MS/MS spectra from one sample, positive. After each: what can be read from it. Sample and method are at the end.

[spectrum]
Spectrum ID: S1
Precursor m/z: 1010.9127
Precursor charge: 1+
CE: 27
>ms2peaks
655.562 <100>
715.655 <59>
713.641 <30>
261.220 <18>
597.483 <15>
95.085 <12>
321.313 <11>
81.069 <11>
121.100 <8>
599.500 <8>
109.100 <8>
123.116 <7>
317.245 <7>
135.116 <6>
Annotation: Ion C65H120NO6+, likely [M+NH4]+ of C65H116O6; structure open. Likely class: Glycerolipids. Estimated probability 0.98. RT 15.8 min.
Annotated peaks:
715.655: C47H87O4+
713.641: C47H85O4+
655.562: C43H75O4+
599.500: C39H67O4+
597.483: C39H65O4+
321.313: C22H41O+
317.245: C21H33O2+
261.220: C18H29O+
135.116: C10H15+
123.116: C9H15+
121.100: C9H13+
109.100: C8H13+
95.085: C7H11+
81.069: C6H9+

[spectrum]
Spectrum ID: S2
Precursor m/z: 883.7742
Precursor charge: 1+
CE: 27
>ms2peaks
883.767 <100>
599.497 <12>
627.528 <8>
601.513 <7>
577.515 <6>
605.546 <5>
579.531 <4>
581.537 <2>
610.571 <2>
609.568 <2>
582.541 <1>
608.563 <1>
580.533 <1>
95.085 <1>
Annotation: Ion C55H104NaO6+, likely [M+Na]+ of C55H104O6; structure open. Likely class: Glycerolipids. Estimated probability 0.96. RT 15.9 min.
Annotated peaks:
883.767: precursor
627.528: C39H72NaO4+
599.497: C37H68NaO4+
95.085: C7H11+

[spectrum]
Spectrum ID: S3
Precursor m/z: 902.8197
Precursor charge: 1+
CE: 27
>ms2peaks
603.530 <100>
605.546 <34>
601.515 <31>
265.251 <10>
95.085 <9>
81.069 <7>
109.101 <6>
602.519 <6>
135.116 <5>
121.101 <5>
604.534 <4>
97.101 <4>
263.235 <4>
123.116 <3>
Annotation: Ion C57H108NO6+, likely [M+NH4]+ of C57H104O6; structure open. Likely class: Glycerolipids. Estimated probability 0.99. RT 15.9 min.
Annotated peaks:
605.546: C39H73O4+
603.530: C39H71O4+
601.515: C39H69O4+
265.251: C18H33O+
135.116: C10H15+
121.101: C9H13+
109.101: C8H13+
97.101: C7H13+
95.085: C7H11+
81.069: C6H9+

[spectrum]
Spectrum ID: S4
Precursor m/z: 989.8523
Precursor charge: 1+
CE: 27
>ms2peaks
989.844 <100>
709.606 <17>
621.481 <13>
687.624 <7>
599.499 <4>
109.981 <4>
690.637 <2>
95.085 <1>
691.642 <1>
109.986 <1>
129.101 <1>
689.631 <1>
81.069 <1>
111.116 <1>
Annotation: Ion C63H114NaO6+, likely [M+Na]+ of C63H114O6; structure open. Likely class: Glycerolipids. Estimated probability 0.96. RT 15.9 min.
Annotated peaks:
989.844: precursor
691.642: C48H83O2+
621.481: C39H66NaO4+
111.116: C8H15+
95.085: C7H11+
81.069: C6H9+

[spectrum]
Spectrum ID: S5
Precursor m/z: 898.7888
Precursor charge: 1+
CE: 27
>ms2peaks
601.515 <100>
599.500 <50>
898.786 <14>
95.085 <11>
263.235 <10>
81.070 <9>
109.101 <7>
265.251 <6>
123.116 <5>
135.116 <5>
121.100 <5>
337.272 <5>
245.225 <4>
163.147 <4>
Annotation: Ion C57H104NO6+, likely [M+NH4]+ of C57H100O6; structure open. Likely class: Glycerolipids. Estimated probability 0.99. RT 15.9 min.
Annotated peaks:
898.786: precursor
601.515: C39H69O4+
599.500: C39H67O4+
337.272: C21H37O3+
265.251: C18H33O+
263.235: C18H31O+
245.225: C18H29+
163.147: C12H19+
135.116: C10H15+
123.116: C9H15+
121.100: C9H13+
109.101: C8H13+
95.085: C7H11+
81.070: C6H9+

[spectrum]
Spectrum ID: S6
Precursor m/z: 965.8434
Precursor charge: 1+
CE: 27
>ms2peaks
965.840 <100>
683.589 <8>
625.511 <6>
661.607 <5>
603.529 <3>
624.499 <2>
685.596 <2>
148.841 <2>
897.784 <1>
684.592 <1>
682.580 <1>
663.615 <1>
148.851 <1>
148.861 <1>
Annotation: Tentative composition C61H114NaO6+. RT 15.9 min.
Annotated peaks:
965.840: precursor
897.784: C56H106NaO6+ (loss of C5H8)
625.511: C39H70NaO4+

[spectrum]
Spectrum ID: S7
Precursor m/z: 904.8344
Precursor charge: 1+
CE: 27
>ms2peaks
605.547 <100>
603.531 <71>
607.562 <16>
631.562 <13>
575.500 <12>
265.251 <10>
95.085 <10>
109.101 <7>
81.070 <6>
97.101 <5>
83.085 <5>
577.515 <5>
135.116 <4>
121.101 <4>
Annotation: Ion C57H110NO6+, likely [M+NH4]+ of C57H106O6; structure open. Likely class: Glycerolipids. Estimated probability 0.97. RT 15.9 min.
Annotated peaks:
631.562: C41H75O4+
607.562: C39H75O4+
605.547: C39H73O4+
603.531: C39H71O4+
577.515: C37H69O4+
575.500: C37H67O4+
265.251: C18H33O+
135.116: C10H15+
121.101: C9H13+
109.101: C8H13+
97.101: C7H13+
95.085: C7H11+
83.085: C6H11+
81.070: C6H9+

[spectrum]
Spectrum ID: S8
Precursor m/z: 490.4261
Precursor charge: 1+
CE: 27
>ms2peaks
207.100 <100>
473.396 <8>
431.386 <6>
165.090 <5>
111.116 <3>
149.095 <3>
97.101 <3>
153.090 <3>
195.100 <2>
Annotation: alpha-TOCHOPHERYL ACETATE, CC(=O)Oc1c(C)c(C)c2c(c1C)CCC(C)(CCCC(C)CCCC(C)CCCC(C)C)O2 or a close isomer (C31H52O3, [M+NH4]+). Likely class: Prenol lipids. Estimated probability 1.00. RT 15.9 min.
Candidates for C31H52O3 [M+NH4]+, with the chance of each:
alpha-TOCHOPHERYL ACETATE, CC(=O)Oc1c(C)c(C)c2c(c1C)CCC(C)(CCCC(C)CCCC(C)CCCC(C)C)O2, p=0.39
CCCCCCCCCCCCCCCCC1(C)CCc2c(C)c(OC(C)=O)c(C)c(C)c2O1, p=0.05
CC(=O)Oc1c(C)c(C)c2c(c1C)CCC(C)(CCCCC(C)CCCC(C)CCC(C)C)O2, p=0.04
CCC(C)CCCC(C)CCCC(C)CCC1(C)CCc2c(C)c(OC(C)=O)c(C)c(C)c2O1, p=0.03
CCC(CCCC(C)CCCC(C)C)CCC1(C)CCc2c(C)c(OC(C)=O)c(C)c(C)c2O1, p=0.03
other, p=0.46
Annotated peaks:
473.396: C31H53O3+ (loss of NH3)
431.386: C29H51O2+ (loss of C2H5NO)
207.100: C12H15O3+
165.090: C10H13O2+

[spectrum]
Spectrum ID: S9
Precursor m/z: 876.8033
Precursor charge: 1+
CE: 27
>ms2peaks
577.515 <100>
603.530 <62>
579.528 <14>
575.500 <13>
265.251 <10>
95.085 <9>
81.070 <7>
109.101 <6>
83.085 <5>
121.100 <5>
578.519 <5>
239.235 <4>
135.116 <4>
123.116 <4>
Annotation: Ion C55H106NO6+, likely [M+NH4]+ of C55H102O6; structure open. Likely class: Glycerolipids. Estimated probability 0.97. RT 15.9 min.
Annotated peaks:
603.530: C39H71O4+
579.528: C37H71O4+
577.515: C37H69O4+
575.500: C37H67O4+
265.251: C18H33O+
239.235: C16H31O+
135.116: C10H15+
123.116: C9H15+
121.100: C9H13+
109.101: C8H13+
95.085: C7H11+
83.085: C6H11+
81.070: C6H9+

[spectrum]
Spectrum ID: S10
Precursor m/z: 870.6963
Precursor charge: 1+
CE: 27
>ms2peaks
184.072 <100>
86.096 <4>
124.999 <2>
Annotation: Ion C50H97NO8P+, likely [M+H]+ of C50H96NO8P; structure open. Likely class: Glycerophospholipids. Estimated probability 0.98. RT 15.9 min.
Annotated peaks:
184.072: C5H15NO4P+

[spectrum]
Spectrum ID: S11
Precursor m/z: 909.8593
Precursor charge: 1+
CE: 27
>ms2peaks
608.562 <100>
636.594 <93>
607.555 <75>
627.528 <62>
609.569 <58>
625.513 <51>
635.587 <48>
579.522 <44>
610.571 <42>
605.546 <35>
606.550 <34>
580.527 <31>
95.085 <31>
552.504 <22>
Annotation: Composition C56H113N2O6+; not identified further. Another ion of the same compound would help confirm this. Estimated probability 0.98. RT 15.9 min.
Annotated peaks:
636.594: C40H78NO4+
635.587: C41H79O4+
627.528: C36H71N2O6+
610.571: C38H76NO4+
608.562: C38H74NO4+
605.546: C34H73N2O6+
580.527: C36H70NO4+
95.085: C7H11+

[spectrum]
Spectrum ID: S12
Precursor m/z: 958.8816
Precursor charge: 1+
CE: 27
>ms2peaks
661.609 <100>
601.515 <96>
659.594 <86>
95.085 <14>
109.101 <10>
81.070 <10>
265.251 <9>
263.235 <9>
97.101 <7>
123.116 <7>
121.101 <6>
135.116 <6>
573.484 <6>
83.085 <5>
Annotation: Ion C61H116NO6+, likely [M+NH4]+ of C61H112O6; structure open. Likely class: Glycerolipids. Estimated probability 1.00. RT 15.9 min.
Annotated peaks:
661.609: C43H81O4+
659.594: C43H79O4+
601.515: C39H69O4+
573.484: C37H65O4+
265.251: C18H33O+
263.235: C18H31O+
135.116: C10H15+
123.116: C9H15+
121.101: C9H13+
109.101: C8H13+
97.101: C7H13+
95.085: C7H11+
83.085: C6H11+
81.070: C6H9+

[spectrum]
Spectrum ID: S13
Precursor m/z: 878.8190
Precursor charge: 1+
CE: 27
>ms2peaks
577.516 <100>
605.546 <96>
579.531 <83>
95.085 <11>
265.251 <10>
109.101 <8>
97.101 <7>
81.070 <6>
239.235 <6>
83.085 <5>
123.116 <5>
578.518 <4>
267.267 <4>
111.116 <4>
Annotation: Ion C55H108NO6+, likely [M+NH4]+ of C55H104O6; structure open. Likely class: Glycerolipids. Estimated probability 0.99. RT 15.9 min.
Annotated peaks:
605.546: C39H73O4+
579.531: C37H71O4+
577.516: C37H69O4+
265.251: C18H33O+
239.235: C16H31O+
123.116: C9H15+
109.101: C8H13+
97.101: C7H13+
95.085: C7H11+
83.085: C6H11+
81.070: C6H9+

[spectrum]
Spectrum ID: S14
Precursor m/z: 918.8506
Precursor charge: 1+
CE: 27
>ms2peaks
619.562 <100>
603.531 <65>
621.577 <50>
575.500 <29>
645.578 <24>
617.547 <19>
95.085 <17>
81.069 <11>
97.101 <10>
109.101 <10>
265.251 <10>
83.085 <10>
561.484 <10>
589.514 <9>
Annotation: Tentative composition C58H112NO6+. RT 15.9 min.
Annotated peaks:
645.578: C42H77O4+
621.577: C40H77O4+
619.562: C40H75O4+
617.547: C40H73O4+
603.531: C39H71O4+
589.514: C38H69O4+
575.500: C37H67O4+
561.484: C36H65O4+
265.251: C18H33O+
109.101: C8H13+
97.101: C7H13+
95.085: C7H11+
83.085: C6H11+
81.069: C6H9+

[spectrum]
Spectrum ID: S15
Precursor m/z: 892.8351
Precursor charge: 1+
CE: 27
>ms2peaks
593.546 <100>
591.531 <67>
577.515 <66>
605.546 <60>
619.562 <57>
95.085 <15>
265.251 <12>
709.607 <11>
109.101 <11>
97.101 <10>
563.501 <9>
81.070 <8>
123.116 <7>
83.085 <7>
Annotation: Ion C56H110NO6+, likely [M+NH4]+ of C56H106O6; structure open. Likely class: Glycerolipids. Estimated probability 0.97. RT 15.9 min.
Annotated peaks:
619.562: C40H75O4+
605.546: C39H73O4+
593.546: C38H73O4+
591.531: C38H71O4+
577.515: C37H69O4+
563.501: C36H67O4+
265.251: C18H33O+
123.116: C9H15+
109.101: C8H13+
97.101: C7H13+
95.085: C7H11+
83.085: C6H11+
81.070: C6H9+

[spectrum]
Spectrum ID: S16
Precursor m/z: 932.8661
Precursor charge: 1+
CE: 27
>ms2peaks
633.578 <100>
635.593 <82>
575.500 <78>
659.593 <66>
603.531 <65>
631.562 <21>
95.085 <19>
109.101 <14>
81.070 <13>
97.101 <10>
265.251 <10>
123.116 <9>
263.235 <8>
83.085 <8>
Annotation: Ion C59H114NO6+, likely [M+NH4]+ of C59H110O6; structure open. Likely class: Glycerolipids. Estimated probability 1.00. RT 16.0 min.
Annotated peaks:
659.593: C43H79O4+
635.593: C41H79O4+
633.578: C41H77O4+
631.562: C41H75O4+
603.531: C39H71O4+
575.500: C37H67O4+
265.251: C18H33O+
263.235: C18H31O+
123.116: C9H15+
109.101: C8H13+
97.101: C7H13+
95.085: C7H11+
83.085: C6H11+
81.070: C6H9+

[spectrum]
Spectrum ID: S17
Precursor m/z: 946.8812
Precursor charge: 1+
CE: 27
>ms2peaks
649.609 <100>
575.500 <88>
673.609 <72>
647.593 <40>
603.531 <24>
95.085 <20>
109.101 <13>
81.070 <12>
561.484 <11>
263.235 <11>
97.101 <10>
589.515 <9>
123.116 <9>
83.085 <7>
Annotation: Ion C60H116NO6+, likely [M+NH4]+ of C60H112O6; structure open. Likely class: Glycerolipids. Estimated probability 0.96. RT 16.0 min.
Annotated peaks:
673.609: C44H81O4+
649.609: C42H81O4+
647.593: C42H79O4+
603.531: C39H71O4+
589.515: C38H69O4+
575.500: C37H67O4+
561.484: C36H65O4+
263.235: C18H31O+
123.116: C9H15+
109.101: C8H13+
97.101: C7H13+
95.085: C7H11+
83.085: C6H11+
81.070: C6H9+

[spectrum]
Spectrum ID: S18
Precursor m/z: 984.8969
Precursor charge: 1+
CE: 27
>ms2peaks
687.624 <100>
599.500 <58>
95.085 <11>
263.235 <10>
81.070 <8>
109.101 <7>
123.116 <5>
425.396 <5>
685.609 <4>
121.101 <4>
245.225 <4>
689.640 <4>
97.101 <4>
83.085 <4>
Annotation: Ion C63H118NO6+, likely [M+NH4]+ of C63H114O6; structure open. Likely class: Glycerolipids. Estimated probability 1.00. RT 16.0 min.
Annotated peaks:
689.640: C45H85O4+
687.624: C45H83O4+
685.609: C45H81O4+
599.500: C39H67O4+
425.396: C27H53O3+
263.235: C18H31O+
245.225: C18H29+
123.116: C9H15+
121.101: C9H13+
109.101: C8H13+
95.085: C7H11+
81.070: C6H9+

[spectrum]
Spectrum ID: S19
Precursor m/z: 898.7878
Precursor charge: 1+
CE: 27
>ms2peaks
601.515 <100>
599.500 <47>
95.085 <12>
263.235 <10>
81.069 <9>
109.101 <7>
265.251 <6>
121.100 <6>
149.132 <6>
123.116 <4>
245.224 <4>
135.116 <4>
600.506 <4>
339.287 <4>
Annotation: Ion C57H104NO6+, likely [M+NH4]+ of C57H100O6; structure open. Likely class: Glycerolipids. Estimated probability 0.99. RT 16.0 min.
Annotated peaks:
601.515: C39H69O4+
599.500: C39H67O4+
265.251: C18H33O+
263.235: C18H31O+
245.224: C18H29+
149.132: C11H17+
135.116: C10H15+
123.116: C9H15+
121.100: C9H13+
109.101: C8H13+
95.085: C7H11+
81.069: C6H9+

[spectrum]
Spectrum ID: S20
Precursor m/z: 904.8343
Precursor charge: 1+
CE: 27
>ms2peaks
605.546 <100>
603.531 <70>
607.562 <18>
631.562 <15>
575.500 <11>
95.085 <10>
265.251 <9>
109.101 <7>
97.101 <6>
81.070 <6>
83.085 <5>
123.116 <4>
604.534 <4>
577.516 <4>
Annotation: Ion C57H110NO6+, likely [M+NH4]+ of C57H106O6; structure open. Likely class: Glycerolipids. Estimated probability 0.96. RT 16.0 min.
Annotated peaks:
631.562: C41H75O4+
607.562: C39H75O4+
605.546: C39H73O4+
603.531: C39H71O4+
575.500: C37H67O4+
265.251: C18H33O+
123.116: C9H15+
109.101: C8H13+
97.101: C7H13+
95.085: C7H11+
83.085: C6H11+
81.070: C6H9+

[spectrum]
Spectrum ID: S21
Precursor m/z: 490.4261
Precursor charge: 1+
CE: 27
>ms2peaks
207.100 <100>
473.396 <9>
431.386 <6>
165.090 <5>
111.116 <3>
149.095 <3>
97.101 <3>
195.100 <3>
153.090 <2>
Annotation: alpha-TOCHOPHERYL ACETATE, CC(=O)Oc1c(C)c(C)c2c(c1C)CCC(C)(CCCC(C)CCCC(C)CCCC(C)C)O2 or a close isomer (C31H52O3, [M+NH4]+). Likely class: Prenol lipids. Estimated probability 1.00. RT 16.0 min.
Candidates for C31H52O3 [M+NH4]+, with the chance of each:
alpha-TOCHOPHERYL ACETATE, CC(=O)Oc1c(C)c(C)c2c(c1C)CCC(C)(CCCC(C)CCCC(C)CCCC(C)C)O2, p=0.39
CCCCCCCCCCCCCCCCC1(C)CCc2c(C)c(OC(C)=O)c(C)c(C)c2O1, p=0.05
CC(=O)Oc1c(C)c(C)c2c(c1C)CCC(C)(CCCCC(C)CCCC(C)CCC(C)C)O2, p=0.04
CCC(C)CCCC(C)CCCC(C)CCC1(C)CCc2c(C)c(OC(C)=O)c(C)c(C)c2O1, p=0.03
CCC(CCCC(C)CCCC(C)C)CCC1(C)CCc2c(C)c(OC(C)=O)c(C)c(C)c2O1, p=0.03
other, p=0.46
Annotated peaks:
473.396: C31H53O3+ (loss of NH3)
431.386: C29H51O2+ (loss of C2H5NO)
207.100: C12H15O3+
165.090: C10H13O2+

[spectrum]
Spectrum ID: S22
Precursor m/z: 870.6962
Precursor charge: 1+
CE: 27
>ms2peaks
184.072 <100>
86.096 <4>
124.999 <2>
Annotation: Ion C50H97NO8P+, likely [M+H]+ of C50H96NO8P; structure open. Likely class: Glycerophospholipids. Estimated probability 0.98. RT 16.0 min.
Annotated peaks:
184.072: C5H15NO4P+

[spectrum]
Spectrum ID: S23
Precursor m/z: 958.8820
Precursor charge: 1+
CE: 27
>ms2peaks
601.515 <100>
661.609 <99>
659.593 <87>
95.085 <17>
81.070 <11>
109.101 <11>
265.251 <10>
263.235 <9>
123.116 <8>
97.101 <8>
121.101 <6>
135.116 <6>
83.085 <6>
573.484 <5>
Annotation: Ion C61H116NO6+, likely [M+NH4]+ of C61H112O6; structure open. Likely class: Glycerolipids. Estimated probability 1.00. RT 16.1 min.
Annotated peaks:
661.609: C43H81O4+
659.593: C43H79O4+
601.515: C39H69O4+
573.484: C37H65O4+
265.251: C18H33O+
263.235: C18H31O+
135.116: C10H15+
123.116: C9H15+
121.101: C9H13+
109.101: C8H13+
97.101: C7H13+
95.085: C7H11+
83.085: C6H11+
81.070: C6H9+

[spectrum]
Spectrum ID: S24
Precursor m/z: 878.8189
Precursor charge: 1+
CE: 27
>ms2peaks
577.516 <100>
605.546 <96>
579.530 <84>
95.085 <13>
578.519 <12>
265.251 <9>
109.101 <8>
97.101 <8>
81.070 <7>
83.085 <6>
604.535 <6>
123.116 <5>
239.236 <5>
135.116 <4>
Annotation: Ion C55H108NO6+, likely [M+NH4]+ of C55H104O6; structure open. Likely class: Glycerolipids. Estimated probability 0.99. RT 16.1 min.
Annotated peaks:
605.546: C39H73O4+
579.530: C37H71O4+
577.516: C37H69O4+
265.251: C18H33O+
239.236: C16H31O+
123.116: C9H15+
109.101: C8H13+
97.101: C7H13+
95.085: C7H11+
83.085: C6H11+
81.070: C6H9+

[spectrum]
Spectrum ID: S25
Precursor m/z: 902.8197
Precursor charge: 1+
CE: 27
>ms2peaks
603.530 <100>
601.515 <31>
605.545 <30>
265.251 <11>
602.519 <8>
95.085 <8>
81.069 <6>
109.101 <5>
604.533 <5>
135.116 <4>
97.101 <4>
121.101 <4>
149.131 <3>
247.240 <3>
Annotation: Ion C57H108NO6+, likely [M+NH4]+ of C57H104O6; structure open. Likely class: Glycerolipids. Estimated probability 0.99. RT 16.1 min.
Annotated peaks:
605.545: C39H73O4+
603.530: C39H71O4+
601.515: C39H69O4+
265.251: C18H33O+
135.116: C10H15+
121.101: C9H13+
109.101: C8H13+
97.101: C7H13+
95.085: C7H11+
81.069: C6H9+

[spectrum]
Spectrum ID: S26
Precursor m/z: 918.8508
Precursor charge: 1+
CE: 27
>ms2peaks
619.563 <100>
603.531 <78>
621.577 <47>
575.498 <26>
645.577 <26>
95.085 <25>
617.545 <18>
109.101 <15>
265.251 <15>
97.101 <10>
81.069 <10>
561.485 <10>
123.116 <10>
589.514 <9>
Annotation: Tentative composition C58H112NO6+. RT 16.1 min.
Annotated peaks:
645.577: C42H77O4+
621.577: C40H77O4+
619.563: C40H75O4+
617.545: C40H73O4+
603.531: C39H71O4+
589.514: C38H69O4+
575.498: C37H67O4+
561.485: C36H65O4+
265.251: C18H33O+
123.116: C9H15+
109.101: C8H13+
97.101: C7H13+
95.085: C7H11+
81.069: C6H9+

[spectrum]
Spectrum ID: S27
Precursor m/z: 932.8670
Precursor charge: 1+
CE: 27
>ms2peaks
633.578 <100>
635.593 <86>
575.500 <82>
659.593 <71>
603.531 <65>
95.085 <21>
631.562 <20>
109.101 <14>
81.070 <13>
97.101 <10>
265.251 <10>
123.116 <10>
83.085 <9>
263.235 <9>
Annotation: Ion C59H114NO6+, likely [M+NH4]+ of C59H110O6; structure open. Likely class: Glycerolipids. Estimated probability 1.00. RT 16.1 min.
Annotated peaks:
659.593: C43H79O4+
635.593: C41H79O4+
633.578: C41H77O4+
631.562: C41H75O4+
603.531: C39H71O4+
575.500: C37H67O4+
265.251: C18H33O+
263.235: C18H31O+
123.116: C9H15+
109.101: C8H13+
97.101: C7H13+
95.085: C7H11+
83.085: C6H11+
81.070: C6H9+

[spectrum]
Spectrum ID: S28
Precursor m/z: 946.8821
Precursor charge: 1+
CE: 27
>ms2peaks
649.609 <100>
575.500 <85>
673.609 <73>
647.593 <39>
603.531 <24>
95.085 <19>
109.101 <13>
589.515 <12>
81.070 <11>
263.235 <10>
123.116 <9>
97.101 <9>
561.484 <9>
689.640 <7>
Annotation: Ion C60H116NO6+, likely [M+NH4]+ of C60H112O6; structure open. Likely class: Glycerolipids. Estimated probability 0.96. RT 16.1 min.
Annotated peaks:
689.640: C45H85O4+
673.609: C44H81O4+
649.609: C42H81O4+
647.593: C42H79O4+
603.531: C39H71O4+
589.515: C38H69O4+
575.500: C37H67O4+
561.484: C36H65O4+
263.235: C18H31O+
123.116: C9H15+
109.101: C8H13+
97.101: C7H13+
95.085: C7H11+
81.070: C6H9+

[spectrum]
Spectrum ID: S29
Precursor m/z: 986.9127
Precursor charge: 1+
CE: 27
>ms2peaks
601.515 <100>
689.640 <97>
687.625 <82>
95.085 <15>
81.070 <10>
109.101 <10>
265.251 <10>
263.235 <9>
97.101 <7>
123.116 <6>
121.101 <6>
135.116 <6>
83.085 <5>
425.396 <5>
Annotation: Tentative composition C63H120NO6+. RT 16.1 min.
Annotated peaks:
689.640: C45H85O4+
687.625: C45H83O4+
601.515: C39H69O4+
425.396: C27H53O3+
265.251: C18H33O+
263.235: C18H31O+
135.116: C10H15+
123.116: C9H15+
121.101: C9H13+
109.101: C8H13+
97.101: C7H13+
95.085: C7H11+
83.085: C6H11+
81.070: C6H9+

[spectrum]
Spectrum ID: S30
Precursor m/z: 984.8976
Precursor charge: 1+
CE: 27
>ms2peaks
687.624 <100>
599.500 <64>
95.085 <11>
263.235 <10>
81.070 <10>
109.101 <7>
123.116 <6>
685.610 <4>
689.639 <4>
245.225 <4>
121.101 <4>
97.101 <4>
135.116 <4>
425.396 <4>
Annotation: Ion C63H118NO6+, likely [M+NH4]+ of C63H114O6; structure open. Likely class: Glycerolipids. Estimated probability 1.00. RT 16.1 min.
Annotated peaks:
689.639: C45H85O4+
687.624: C45H83O4+
685.610: C45H81O4+
599.500: C39H67O4+
263.235: C18H31O+
245.225: C18H29+
123.116: C9H15+
109.101: C8H13+
95.085: C7H11+
81.070: C6H9+

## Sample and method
Sample origin: Helicoverpa armigera
MS platform: Thermo Fusion Tribrid Orbitrap
Run details: material: whole larvae; treatment: artificial diet with rCanPI-7 protease inhibitor; time: mid response (12-24 h); method: positive mode; medium: artificial diet; sample source: Mid
Title: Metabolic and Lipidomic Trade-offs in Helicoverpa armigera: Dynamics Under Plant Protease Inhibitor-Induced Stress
